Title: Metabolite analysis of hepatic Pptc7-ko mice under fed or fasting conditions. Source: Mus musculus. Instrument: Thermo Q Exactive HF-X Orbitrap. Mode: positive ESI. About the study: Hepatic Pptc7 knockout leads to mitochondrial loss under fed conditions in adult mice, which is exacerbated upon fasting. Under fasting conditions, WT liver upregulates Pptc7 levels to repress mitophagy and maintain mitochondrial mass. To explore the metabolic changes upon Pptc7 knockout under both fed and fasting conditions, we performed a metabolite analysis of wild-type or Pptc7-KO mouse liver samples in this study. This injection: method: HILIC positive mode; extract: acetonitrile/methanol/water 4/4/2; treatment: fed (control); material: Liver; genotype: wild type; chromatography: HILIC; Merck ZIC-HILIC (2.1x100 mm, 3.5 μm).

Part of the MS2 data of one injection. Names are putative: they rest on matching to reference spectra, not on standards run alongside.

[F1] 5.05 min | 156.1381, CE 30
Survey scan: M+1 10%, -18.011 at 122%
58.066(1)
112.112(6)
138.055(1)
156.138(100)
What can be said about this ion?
Composition C9H18NO+; not identified further. Confidence 0.98.
Peak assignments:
- 156.138 precursor
- 112.112 C7H14N+
- 58.066 C3H8N+

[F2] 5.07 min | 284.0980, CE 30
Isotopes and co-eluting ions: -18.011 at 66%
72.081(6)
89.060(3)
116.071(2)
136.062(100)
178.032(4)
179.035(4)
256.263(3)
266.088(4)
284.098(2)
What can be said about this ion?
C10H14N5O5+; most likely C10H13N5O5 as [M+H]+. No structure assigned. Confidence 0.97.
Peak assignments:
- 284.098 precursor
- 266.088 C10H12N5O4+
- 136.062 C5H6N5+
- 72.081 C4H10N+

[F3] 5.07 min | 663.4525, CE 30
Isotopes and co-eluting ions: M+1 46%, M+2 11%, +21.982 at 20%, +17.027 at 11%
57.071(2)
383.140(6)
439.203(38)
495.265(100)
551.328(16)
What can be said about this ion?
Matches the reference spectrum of Tris(2,4-di-tert-butylphenyl)phosphate. Formula C42H63O4P, ion [M+H]+, structure CC(C)(C)c1ccc(OP(=O)(Oc2ccc(C(C)(C)C)cc2C(C)(C)C)Oc2ccc(C(C)(C)C)cc2C(C)(C)C)c(C(C)(C)C)c1. Class: Organic acids and derivatives > Organic phosphoric acids and derivatives.
Peak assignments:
- 551.328 C34H48O4P+
- 495.265 C30H40O4P+
- 439.203 C26H32O4P+

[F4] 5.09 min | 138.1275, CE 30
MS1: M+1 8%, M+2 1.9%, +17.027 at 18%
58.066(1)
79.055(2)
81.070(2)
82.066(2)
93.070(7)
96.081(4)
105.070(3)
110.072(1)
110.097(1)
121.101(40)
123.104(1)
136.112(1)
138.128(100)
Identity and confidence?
Composition C9H16N+; not identified further. Confidence 1.00.
Peak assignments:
- 138.128 precursor
- 121.101 C9H13+
- 96.081 C6H10N+
- 93.070 C7H9+
- 82.066 C5H8N+
- 79.055 C6H7+

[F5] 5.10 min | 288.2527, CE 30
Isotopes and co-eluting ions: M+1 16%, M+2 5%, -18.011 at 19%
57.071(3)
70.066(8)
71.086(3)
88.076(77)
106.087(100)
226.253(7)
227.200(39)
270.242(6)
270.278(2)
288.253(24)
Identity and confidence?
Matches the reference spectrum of Lauryl diethanolamide. Formula C16H33NO3, ion [M+H]+, structure CCCCCCCCCCCC(=O)N(CCO)CCO. Branching and double-bond position are not determined by this spectrum. (Fatty Acyls).
Peak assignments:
- 288.253 precursor
- 270.242 C16H32NO2+
- 227.200 C14H27O2+
- 106.087 C4H12NO2+
- 88.076 C4H10NO+
- 71.086 C5H11+
- 70.066 C4H8N+

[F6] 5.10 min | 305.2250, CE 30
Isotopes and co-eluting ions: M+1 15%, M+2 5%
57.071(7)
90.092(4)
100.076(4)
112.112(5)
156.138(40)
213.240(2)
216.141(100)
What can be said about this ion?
Formula only (level 4): C15H32N2O2S, [M+H]+.
Peak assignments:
- 216.141 C11H22NOS+
- 156.138 C9H18NO+
- 112.112 C7H14N+
- 57.071 C4H9+

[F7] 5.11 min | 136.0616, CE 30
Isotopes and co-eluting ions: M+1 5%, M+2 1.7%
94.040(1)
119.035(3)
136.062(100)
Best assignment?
Composition C5H6N5+; not identified further. Possibly formed in the source. Confidence 1.00.
Peak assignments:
- 136.062 precursor
- 119.035 C5H3N4+
- 94.040 C4H4N3+

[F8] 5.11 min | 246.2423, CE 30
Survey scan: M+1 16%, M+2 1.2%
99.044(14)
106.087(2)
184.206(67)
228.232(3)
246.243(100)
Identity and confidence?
Composition C14H32NO2+; not identified further. Confidence 1.00.
Peak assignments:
- 246.243 precursor
- 184.206 C12H26N+

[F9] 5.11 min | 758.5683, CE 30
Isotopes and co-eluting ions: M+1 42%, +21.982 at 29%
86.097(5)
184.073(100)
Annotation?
Lipid PC 34:2 (C42H80NO8P, [M+H]+); chains and positions are not fixed. Confidence 0.99.
Peak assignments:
- 184.073 C5H15NO4P+
- 86.097 C5H12N+

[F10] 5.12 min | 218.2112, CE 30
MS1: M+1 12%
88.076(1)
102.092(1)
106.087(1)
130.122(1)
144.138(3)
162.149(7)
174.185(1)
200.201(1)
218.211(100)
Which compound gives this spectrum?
Composition C12H28NO2+; not identified further. Confidence 0.98.
Peak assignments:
- 218.211 precursor
- 200.201 C12H26NO+
- 174.185 C10H24NO+
- 162.149 C8H20NO2+
- 144.138 C8H18NO+
- 130.122 C7H16NO+
- 106.087 C4H12NO2+
- 102.092 C5H12NO+
- 88.076 C4H10NO+
Possible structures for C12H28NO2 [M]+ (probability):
- dibutyl-bis(2-hydroxyethyl)azanium, CCCC[N+](CCO)(CCO)CCCC: 30%
- none of these: 70%

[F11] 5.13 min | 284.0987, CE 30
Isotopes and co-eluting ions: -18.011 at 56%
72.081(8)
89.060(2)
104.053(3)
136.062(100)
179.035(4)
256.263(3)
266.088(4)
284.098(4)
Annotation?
C10H14N5O5+; most likely C10H13N5O5 as [M+H]+. No structure assigned. Confidence 0.96.
Peak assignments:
- 284.098 precursor
- 136.062 C5H6N5+
- 72.081 C4H10N+

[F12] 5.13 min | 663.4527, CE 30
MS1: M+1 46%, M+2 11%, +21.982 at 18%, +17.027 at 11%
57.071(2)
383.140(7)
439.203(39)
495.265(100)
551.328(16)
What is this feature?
Level 2: Tris(2,4-di-tert-butylphenyl)phosphate | C42H63O4P | [M+H]+ | CC(C)(C)c1ccc(OP(=O)(Oc2ccc(C(C)(C)C)cc2C(C)(C)C)Oc2ccc(C(C)(C)C)cc2C(C)(C)C)c(C(C)(C)C)c1. Class: Organic acids and derivatives / Organic phosphoric acids and derivatives.
Peak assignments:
- 551.328 C34H48O4P+
- 495.265 C30H40O4P+
- 439.203 C26H32O4P+
- 383.140 C22H24O4P+

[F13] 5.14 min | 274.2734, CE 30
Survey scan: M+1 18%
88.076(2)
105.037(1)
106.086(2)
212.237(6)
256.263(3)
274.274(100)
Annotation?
C16H36NO2+; most likely C16H35NO2 as [M+H]+. No structure assigned. Confidence 0.78.
Peak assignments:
- 274.274 precursor
- 256.263 C16H34NO+
- 212.237 C14H30N+
- 106.086 C4H12NO2+
- 88.076 C4H10NO+
Possible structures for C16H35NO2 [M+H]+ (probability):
- Lauryldiethanolamine, CCCCCCCCCCCCN(CCO)CCO: 32%
- none of these: 68%

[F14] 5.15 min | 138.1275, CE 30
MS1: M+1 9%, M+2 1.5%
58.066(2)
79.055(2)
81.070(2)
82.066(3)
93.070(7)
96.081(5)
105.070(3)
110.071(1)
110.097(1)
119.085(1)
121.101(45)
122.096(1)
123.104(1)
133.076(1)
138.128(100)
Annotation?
Composition C9H16N+; not identified further. Confidence 1.00.
Peak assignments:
- 138.128 precursor
- 121.101 C9H13+
- 96.081 C6H10N+
- 93.070 C7H9+
- 82.066 C5H8N+
- 81.070 C6H9+
- 79.055 C6H7+

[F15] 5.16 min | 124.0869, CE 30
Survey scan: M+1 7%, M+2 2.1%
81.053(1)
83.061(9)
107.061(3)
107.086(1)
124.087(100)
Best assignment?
Composition C6H10N3+; not identified further. Confidence 1.00.
Peak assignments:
- 124.087 precursor
- 107.061 C6H7N2+
- 83.061 C4H7N2+

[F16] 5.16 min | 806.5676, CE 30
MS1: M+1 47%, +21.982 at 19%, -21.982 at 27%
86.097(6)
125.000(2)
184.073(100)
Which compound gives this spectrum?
[M+H]+ of PC 38:6, C46H80NO8P (rule-based lipid annotation).
Peak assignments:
- 184.073 C5H15NO4P+
- 86.097 C5H12N+

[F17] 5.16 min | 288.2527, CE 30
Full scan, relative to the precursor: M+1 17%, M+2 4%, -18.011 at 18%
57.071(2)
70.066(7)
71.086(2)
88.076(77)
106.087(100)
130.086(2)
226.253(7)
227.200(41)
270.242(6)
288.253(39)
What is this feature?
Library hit: Lauryl diethanolamide; C16H33NO3; [M+H]+; CCCCCCCCCCCC(=O)N(CCO)CCO. Chain, branch and double-bond positions are not determined. Belongs to Lipids and lipid-like molecules / Fatty Acyls.
Peak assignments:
- 288.253 precursor
- 270.242 C16H32NO2+
- 227.200 C14H27O2+
- 106.087 C4H12NO2+
- 88.076 C4H10NO+
- 71.086 C5H11+
- 70.066 C4H8N+

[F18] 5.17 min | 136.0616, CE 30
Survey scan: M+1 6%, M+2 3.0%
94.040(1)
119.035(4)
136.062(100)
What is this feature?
Composition C5H6N5+; not identified further. Possibly formed in the source. Confidence 1.00.
Peak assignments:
- 136.062 precursor
- 119.035 C5H3N4+
- 94.040 C4H4N3+

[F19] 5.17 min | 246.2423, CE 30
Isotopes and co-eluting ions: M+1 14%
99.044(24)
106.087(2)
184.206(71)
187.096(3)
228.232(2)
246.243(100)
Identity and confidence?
Composition C14H32NO2+; not identified further. Confidence 1.00.
Peak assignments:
- 246.243 precursor
- 184.206 C12H26N+

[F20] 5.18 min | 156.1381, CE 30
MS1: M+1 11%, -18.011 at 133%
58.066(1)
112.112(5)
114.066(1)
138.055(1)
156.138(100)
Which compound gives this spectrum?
Composition C9H18NO+; not identified further. Confidence 0.98.
Peak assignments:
- 156.138 precursor
- 112.112 C7H14N+
- 58.066 C3H8N+

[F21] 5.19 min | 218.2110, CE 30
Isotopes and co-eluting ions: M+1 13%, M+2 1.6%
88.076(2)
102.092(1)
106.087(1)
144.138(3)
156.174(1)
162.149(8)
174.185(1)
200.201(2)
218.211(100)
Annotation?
Composition C12H28NO2+; not identified further. Confidence 0.98.
Peak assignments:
- 218.211 precursor
- 200.201 C12H26NO+
- 174.185 C10H24NO+
- 162.149 C8H20NO2+
- 156.174 C10H22N+
- 144.138 C8H18NO+
- 106.087 C4H12NO2+
- 102.092 C5H12NO+
- 88.076 C4H10NO+
Possible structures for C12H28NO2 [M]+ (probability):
- dibutyl-bis(2-hydroxyethyl)azanium, CCCC[N+](CCO)(CCO)CCCC: 30%
- none of these: 70%

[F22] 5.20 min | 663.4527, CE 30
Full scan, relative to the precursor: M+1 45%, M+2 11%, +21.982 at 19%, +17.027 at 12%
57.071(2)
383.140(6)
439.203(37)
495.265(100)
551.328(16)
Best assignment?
[M+H]+ of Tris(2,4-di-tert-butylphenyl)phosphate (C42H63O4P); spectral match. CC(C)(C)c1ccc(OP(=O)(Oc2ccc(C(C)(C)C)cc2C(C)(C)C)Oc2ccc(C(C)(C)C)cc2C(C)(C)C)c(C(C)(C)C)c1. (Organic acids and derivatives / Organic phosphoric acids and derivatives).
Peak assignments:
- 551.328 C34H48O4P+
- 495.265 C30H40O4P+
- 439.203 C26H32O4P+

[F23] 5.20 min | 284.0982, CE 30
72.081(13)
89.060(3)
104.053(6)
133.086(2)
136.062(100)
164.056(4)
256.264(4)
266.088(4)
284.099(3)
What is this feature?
C10H14N5O5+; most likely C10H13N5O5 as [M+H]+. No structure assigned. Confidence 0.96.
Peak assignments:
- 284.099 precursor
- 136.062 C5H6N5+
- 72.081 C4H10N+

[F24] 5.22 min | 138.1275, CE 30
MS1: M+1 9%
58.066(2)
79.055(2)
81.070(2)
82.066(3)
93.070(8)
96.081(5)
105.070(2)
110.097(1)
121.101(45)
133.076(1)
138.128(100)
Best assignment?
Composition C9H16N+; not identified further. Confidence 1.00.
Peak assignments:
- 138.128 precursor
- 121.101 C9H13+
- 96.081 C6H10N+
- 93.070 C7H9+
- 82.066 C5H8N+
- 79.055 C6H7+

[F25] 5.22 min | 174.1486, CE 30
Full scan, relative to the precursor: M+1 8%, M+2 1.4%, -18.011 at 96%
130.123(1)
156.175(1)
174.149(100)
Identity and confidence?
Composition C9H20NO2+; not identified further. Confidence 1.00.
Peak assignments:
- 174.149 precursor
- 130.123 C7H16NO+
